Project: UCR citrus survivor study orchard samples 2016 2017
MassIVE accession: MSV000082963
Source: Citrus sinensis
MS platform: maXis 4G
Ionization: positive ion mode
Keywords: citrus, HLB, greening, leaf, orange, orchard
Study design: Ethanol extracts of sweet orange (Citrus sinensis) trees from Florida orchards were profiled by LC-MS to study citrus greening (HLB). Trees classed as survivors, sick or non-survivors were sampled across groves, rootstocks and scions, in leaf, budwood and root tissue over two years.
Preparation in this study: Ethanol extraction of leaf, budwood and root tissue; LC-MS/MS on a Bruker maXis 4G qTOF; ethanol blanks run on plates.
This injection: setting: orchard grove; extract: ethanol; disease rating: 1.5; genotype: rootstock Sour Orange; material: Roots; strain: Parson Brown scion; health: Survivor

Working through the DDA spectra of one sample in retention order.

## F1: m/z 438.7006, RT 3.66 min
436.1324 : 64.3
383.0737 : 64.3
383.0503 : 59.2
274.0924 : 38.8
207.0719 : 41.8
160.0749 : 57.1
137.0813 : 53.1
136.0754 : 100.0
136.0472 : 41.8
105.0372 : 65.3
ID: Unknown.

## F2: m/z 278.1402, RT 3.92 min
244.1078 : 6.7
243.1024 : 100.0 [C15H15O3+ loss of H2O + NH3]
219.1755 : 25.9
201.1652 : 5.0
201.0569 : 9.9 [C12H9O3+ loss of C3H11NO]
189.0572 : 22.1 [C11H9O3+ loss of C4H11NO]
187.0403 : 6.2
175.1503 : 6.1 [C13H19+]
175.0393 : 4.9 [C10H7O3+]
131.0497 : 7.9 [C9H7O+]
ID: Ion C15H20NO4+, likely [M+NH4]+ of C15H16O4; structure open. Class: Coumarins and derivatives.

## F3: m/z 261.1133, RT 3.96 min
261.1131 : 100.0 [C15H17O4+ (precursor)]
259.0977 : 1.5
246.0887 : 2.3
245.0808 : 1.5 [C14H13O4+ loss of CH4]
204.0761 : 1.6
203.0712 : 14.8 [C12H11O3+ loss of C3H6O]
189.0557 : 1.8 [C11H9O3+ loss of C4H8O]
187.0385 : 2.2 [C11H7O3+ loss of C4H10O]
176.0461 : 1.4
161.0612 : 2.2 [C10H9O2+]
ID: Ion C15H17O4+, likely [M+H]+ of C15H16O4; structure open.
Chance of each structure for C15H16O4 [M+H]+: Suberenol, COc1cc2oc(=O)ccc2cc1C=CC(C)(C)O, p=0.22 | not listed, p=0.78

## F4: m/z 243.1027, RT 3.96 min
243.1021 : 100.0 [C15H15O3+ (precursor)]
213.0558 : 4.7 [C13H9O3+ loss of C2H6]
201.0550 : 7.3 [C12H9O3+ loss of C3H6]
197.0624 : 2.8 [C13H9O2+ loss of C2H6O]
189.0558 : 14.5 [C11H9O3+ loss of C4H6]
187.0409 : 3.1 [C11H7O3+ loss of C4H8]
175.0401 : 6.3 [C10H7O3+ loss of C5H8]
173.0623 : 4.3
159.0439 : 7.3 [C10H7O2+ loss of C5H8O]
131.0505 : 4.8 [C9H7O+]
ID: Ion formula C15H15O3+; adduct and structure open.

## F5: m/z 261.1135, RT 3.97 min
261.1131 : 100.0 [C15H17O4+ (precursor)]
246.0869 : 2.1
245.0806 : 1.6 [C14H13O4+ loss of CH4]
231.0676 : 2.0 [C13H11O4+ loss of C2H6]
204.0750 : 1.7
203.0716 : 19.3 [C12H11O3+ loss of C3H6O]
189.0561 : 2.0 [C11H9O3+ loss of C4H8O]
187.0389 : 3.8 [C11H7O3+ loss of C4H10O]
176.0480 : 2.3
161.0605 : 2.1 [C10H9O2+]
ID: Ion C15H17O4+, likely [M+H]+ of C15H16O4; structure open.
Chance of each structure for C15H16O4 [M+H]+: Suberenol, COc1cc2oc(=O)ccc2cc1C=CC(C)(C)O, p=0.22 | not listed, p=0.78

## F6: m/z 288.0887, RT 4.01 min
288.0887 : 100.0 [C15H14NO5+ (precursor)]
274.0679 : 4.8
273.0650 : 31.1
258.0416 : 19.0 [C13H8NO5+ loss of C2H6]
255.0540 : 7.9
231.0474 : 2.0
230.0459 : 10.2 [C12H8NO4+ loss of C3H6O]
227.0579 : 2.0
202.0505 : 1.9 [C11H8NO3+ loss of C4H6O2]
199.0647 : 2.0
ID: Ion C15H14NO5+, likely [M+H]+ of C15H13NO5; structure open. Class: Quinolines and derivatives.
Chance of each structure for C15H13NO5 [M+H]+: Citrusinine II, COc1c(O)cc(O)c2c(=O)c3cccc(O)c3n(C)c12, p=0.24 | COc1c(O)cc(OC)c2c(=O)c3cccc(O)c3[nH]c12 (in silico), p=0.05 | not listed, p=0.71

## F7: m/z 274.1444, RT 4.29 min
274.1454 : 9.1 [C16H20NO3+ (precursor)]
257.9684 : 6.2
257.1410 : 18.7
256.1336 : 100.0 [C16H18NO2+ loss of H2O]
234.9530 : 6.4
229.0854 : 14.9 [C14H13O3+ loss of C2H7N]
226.0874 : 28.6 [C14H12NO2+ loss of C2H8O]
224.1109 : 14.5
202.0663 : 6.5
146.0610 : 6.5 [C9H8NO+]
ID: Ion C16H20NO3+, likely [M+H]+ of C16H19NO3; structure open. Class: Quinolines and derivatives.
Chance of each structure for C16H19NO3 [M+H]+: COc1c(C=CC(C)(C)O)c(=O)n(C)c2ccccc12, p=0.45 | not listed, p=0.55

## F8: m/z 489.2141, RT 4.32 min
489.2125 : 100.0 [C26H33O9+ (precursor)]
471.2029 : 16.0 [C26H31O8+ loss of H2O]
445.2210 : 16.1 [C25H33O7+ loss of CO2]
443.2104 : 12.7 [C25H31O7+ loss of CH2O2]
427.2112 : 15.4 [C25H31O6+ loss of CH2O3]
409.2000 : 7.0 [C25H29O5+ loss of CH4O4]
369.1711 : 9.1 [C22H25O5+]
337.1818 : 8.7 [C22H25O3+]
175.0790 : 13.4
161.0619 : 30.5 [C10H9O2+]
ID: Ion C26H33O9+, likely [M+H]+ of C26H32O9; structure open.
